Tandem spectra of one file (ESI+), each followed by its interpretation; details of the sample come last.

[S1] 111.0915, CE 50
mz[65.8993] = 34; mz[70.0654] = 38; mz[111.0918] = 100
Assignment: The ion is C6H11N2+. Possibly formed in the source. It comes off at 112 s.
Assigned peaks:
- m/z 111.0918 C6H11N2+ (precursor)
- m/z 70.0654 C4H8N+ (C2H3N lost)

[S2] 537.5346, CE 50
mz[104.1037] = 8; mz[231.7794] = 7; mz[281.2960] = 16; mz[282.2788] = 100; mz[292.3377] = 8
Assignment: The ion is C34H69N2O2+. It comes off at 110 s.
Chance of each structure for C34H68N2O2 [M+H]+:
- N-[2-(hexadecanoylamino)ethyl]hexadecanamide, CCCCCCCCCCCCCCCC(=O)NCCNC(=O)CCCCCCCCCCCCCCC, p=0.21
- 2-hexyl-N-[2-(2-hexyldecanoylamino)ethyl]decanamide, CCCCCCCCC(CCCCCC)C(=O)NCCNC(=O)C(CCCCCC)CCCCCCCC, p=0.04
- something else, p=0.75
Assigned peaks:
- m/z 282.2788 C18H36NO+
- m/z 281.2960 C18H37N2+

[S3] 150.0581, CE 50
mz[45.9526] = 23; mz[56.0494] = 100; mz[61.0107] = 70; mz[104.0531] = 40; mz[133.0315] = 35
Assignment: C5H12NO2S+; most likely C5H11NO2S as [M+H]+. No structure assigned. It comes off at 111 s.
Chance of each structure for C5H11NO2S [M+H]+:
- Methionine, CSCCC(N)C(=O)O, p=0.32
- something else, p=0.68
Assigned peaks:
- m/z 133.0315 C5H9O2S+ (NH3 lost)
- m/z 104.0531 C4H10NS+ (CH2O2 lost)
- m/z 61.0107 C2H5S+ (C3H7NO2 lost)
- m/z 56.0494 C3H6N+ (C2H6O2S lost)

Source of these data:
Acquired on: Thermo Orbitrap Exploris 240
Run type: blank
Sample metadata: material: Bacterial cells
Data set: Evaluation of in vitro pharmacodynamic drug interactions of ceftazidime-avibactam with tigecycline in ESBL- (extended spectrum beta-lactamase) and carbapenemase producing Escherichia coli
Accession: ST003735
